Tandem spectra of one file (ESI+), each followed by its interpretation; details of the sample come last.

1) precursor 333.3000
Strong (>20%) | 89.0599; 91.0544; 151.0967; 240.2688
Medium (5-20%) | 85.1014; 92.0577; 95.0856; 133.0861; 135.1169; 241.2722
C19H41O4+; most likely C19H40O4 as [M+H]+. No structure assigned. Likely class: Organooxygen compounds. Estimated probability 0.94. Observed at 2.6 min.
Assigned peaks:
- 85.1014 C6H13+
- 91.0544 C7H7+
- 95.0856 C7H11+
- 135.1169 C10H15+ (C9H26O4 lost)
- 151.0967 C6H15O4+ (C13H26 lost)
Candidates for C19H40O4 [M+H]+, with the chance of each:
- 2-[2-(2-tridecoxyethoxy)ethoxy]ethanol, CCCCCCCCCCCCCOCCOCCOCCO (0.56)
- 2-[2-[2-(11-methyldodecoxy)ethoxy]ethoxy]ethanol, CC(C)CCCCCCCCCCOCCOCCOCCO (0.04)
- not listed (0.40)

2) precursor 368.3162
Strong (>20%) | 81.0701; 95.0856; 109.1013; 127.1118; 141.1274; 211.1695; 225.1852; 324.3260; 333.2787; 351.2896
Ion formula probably C22H42NO3+. Estimated probability 0.85. Observed at 2.6 min.
Assigned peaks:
- 81.0701 C6H9+
- 95.0856 C7H11+
- 109.1013 C8H13+
- 127.1118 C8H15O+
- 141.1274 C9H17O+
- 211.1695 C13H23O2+ (C9H19NO lost)
- 225.1852 C14H25O2+ (C8H17NO lost)
- 324.3260 C21H42NO+ (CO2 lost)
- 333.2787 C22H37O2+ (H2O + NH3 lost)
- 351.2896 C22H39O3+ (NH3 lost)

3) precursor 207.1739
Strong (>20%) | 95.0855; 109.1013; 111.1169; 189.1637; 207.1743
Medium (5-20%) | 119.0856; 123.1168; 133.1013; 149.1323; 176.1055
Ion formula C14H23O+; adduct and structure open. Estimated probability 1.00. Observed at 0.1 min.
Assigned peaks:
- 95.0855 C7H11+ (C7H12O lost)
- 109.1013 C8H13+ (C6H10O lost)
- 111.1169 C8H15+ (C6H8O lost)
- 119.0856 C9H11+ (C5H12O lost)
- 123.1168 C9H15+ (C5H8O lost)
- 133.1013 C10H13+ (C4H10O lost)
- 149.1323 C11H17+ (C3H6O lost)
- 189.1637 C14H21+ (H2O lost)
- 207.1743 C14H23O+ precursor

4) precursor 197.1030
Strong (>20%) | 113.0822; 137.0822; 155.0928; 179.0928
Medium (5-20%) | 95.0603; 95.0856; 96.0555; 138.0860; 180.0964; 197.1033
C8H13N4O2+; most likely C8H12N4O2 as [M+H]+. No structure assigned. Estimated probability 0.91. Observed at 0.1 min.
Assigned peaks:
- 95.0603 C5H7N2+ (C3H6N2O2 lost)
- 96.0555 C4H6N3+ (C4H7NO2 lost)
- 113.0822 C4H9N4+ (C4H4O2 lost)
- 137.0822 C6H9N4+ (C2H4O2 lost)
- 155.0928 C6H11N4O+ (C2H2O lost)
- 179.0928 C8H11N4O+ (H2O lost)
- 197.1033 C8H13N4O2+ precursor

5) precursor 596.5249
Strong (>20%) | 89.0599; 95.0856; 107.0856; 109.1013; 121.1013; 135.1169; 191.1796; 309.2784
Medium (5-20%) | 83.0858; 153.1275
C36H70NO5+; most likely C36H66O5 as [M+NH4]+. No structure assigned. Estimated probability 0.97. Observed at 2.6 min.
Assigned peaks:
- 83.0858 C6H11+
- 95.0856 C7H11+
- 107.0856 C8H11+
- 109.1013 C8H13+
- 121.1013 C9H13+
- 135.1169 C10H15+
- 153.1275 C10H17O+
- 191.1796 C14H23+
- 309.2784 C20H37O2+

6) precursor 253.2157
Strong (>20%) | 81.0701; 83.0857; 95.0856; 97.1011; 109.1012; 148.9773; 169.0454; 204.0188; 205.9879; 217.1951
Ion formula C16H29O2+; adduct and structure open. Estimated probability 0.93. Observed at 2.1 min.
Assigned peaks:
- 81.0701 C6H9+ (C10H20O2 lost)
- 83.0857 C6H11+ (C10H18O2 lost)
- 95.0856 C7H11+ (C9H18O2 lost)
- 97.1011 C7H13+ (C9H16O2 lost)
- 109.1012 C8H13+ (C8H16O2 lost)
- 217.1951 C16H25+ (2 H2O lost)

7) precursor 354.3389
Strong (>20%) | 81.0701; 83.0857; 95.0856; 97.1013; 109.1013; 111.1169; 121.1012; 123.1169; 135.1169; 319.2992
Ion formula C22H44NO2+; adduct and structure open. Estimated probability 0.96. Observed at 2.7 min.
Assigned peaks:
- 81.0701 C6H9+
- 83.0857 C6H11+
- 95.0856 C7H11+
- 97.1013 C7H13+
- 109.1013 C8H13+
- 111.1169 C8H15+
- 121.1012 C9H13+
- 123.1169 C9H15+
- 135.1169 C10H15+
- 319.2992 C22H39O+ (H2O + NH3 lost)

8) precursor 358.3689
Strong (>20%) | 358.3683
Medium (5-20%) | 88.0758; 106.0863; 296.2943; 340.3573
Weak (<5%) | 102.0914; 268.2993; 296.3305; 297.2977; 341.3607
Ion formula C22H48NO2+; adduct and structure open. Estimated probability 1.00. Observed at 2.7 min.
Assigned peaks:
- 268.2993 C18H38N+ (C4H10O2 lost)
- 296.2943 C19H38NO+ (C3H10O lost)
- 296.3305 C20H42N+ (C2H6O2 lost)
- 340.3573 C22H46NO+ (H2O lost)
- 358.3683 C22H48NO2+ precursor

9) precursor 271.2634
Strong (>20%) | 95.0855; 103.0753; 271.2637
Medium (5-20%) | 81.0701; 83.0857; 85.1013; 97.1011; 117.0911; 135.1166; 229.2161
C17H35O2+; most likely C17H34O2 as [M+H]+. No structure assigned. Estimated probability 0.95. Observed at 0.1 min.
Assigned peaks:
- 81.0701 C6H9+ (C11H26O2 lost)
- 83.0857 C6H11+ (C11H24O2 lost)
- 85.1013 C6H13+ (C11H22O2 lost)
- 95.0855 C7H11+ (C10H24O2 lost)
- 97.1011 C7H13+ (C10H22O2 lost)
- 103.0753 C5H11O2+ (C12H24 lost)
- 117.0911 C6H13O2+ (C11H22 lost)
- 135.1166 C10H15+ (C7H20O2 lost)
- 229.2161 C14H29O2+ (C3H6 lost)
- 271.2637 C17H35O2+ precursor

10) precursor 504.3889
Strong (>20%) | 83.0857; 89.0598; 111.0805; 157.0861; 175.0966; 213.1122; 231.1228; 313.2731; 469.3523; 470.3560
C27H54NO7+; most likely C27H50O7 as [M+NH4]+. No structure assigned. Likely class: Glycerolipids. Estimated probability 0.97. Observed at 2.7 min.
Assigned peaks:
- 83.0857 C6H11+
- 111.0805 C7H11O+
- 157.0861 C8H13O3+
- 175.0966 C8H15O4+
- 213.1122 C11H17O4+
- 231.1228 C11H19O5+
- 313.2731 C19H37O3+ (C8H17NO4 lost)
- 469.3523 C27H49O6+ (H2O + NH3 lost)

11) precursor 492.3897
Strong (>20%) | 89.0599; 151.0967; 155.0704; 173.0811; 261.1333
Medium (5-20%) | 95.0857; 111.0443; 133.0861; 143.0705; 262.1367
C26H54NO7+; most likely C26H50O7 as [M+NH4]+. No structure assigned. Estimated probability 0.98. Observed at 2.7 min.
Assigned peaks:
- 95.0857 C7H11+
- 111.0443 C6H7O2+
- 143.0705 C7H11O3+
- 151.0967 C6H15O4+
- 155.0704 C8H11O3+
- 173.0811 C8H13O4+
- 261.1333 C12H21O6+
Candidates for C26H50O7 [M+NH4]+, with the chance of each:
- CCCCCCCCCCCCCCOCCOCCOCCOC(=O)CCCCC(=O)O (in silico) (0.16)
- not listed (0.84)

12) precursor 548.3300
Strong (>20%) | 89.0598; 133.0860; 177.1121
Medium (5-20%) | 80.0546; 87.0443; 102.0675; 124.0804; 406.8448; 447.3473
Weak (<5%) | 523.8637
C23H50NO13+; most likely C23H46O13 as [M+NH4]+. No structure assigned. Likely class: Carboxylic acids and derivatives. Estimated probability 0.95. Observed at 0.3 min.
Assigned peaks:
- 87.0443 C4H7O2+
- 89.0598 C4H9O2+
- 133.0860 C6H13O3+
- 177.1121 C8H17O4+
Candidates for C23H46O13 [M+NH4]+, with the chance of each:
- O=C(O)CCOCCOCCOCCOCCOCCOCCOCCOCCOCCOCCO (0.20)
- COC(=O)COCCOCCOCCOCCOCCOCCOCCOCCOCCOCCO (0.12)
- O=COCCOCCOCCOCCOCCOCCOCCOCCOCCOCCOCCO (in silico) (0.11)
- not listed (0.57)

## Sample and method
MS platform: Q Exactive
Run type: blank
Study: ONR RatStudy
Tags: Sleep Deprivation
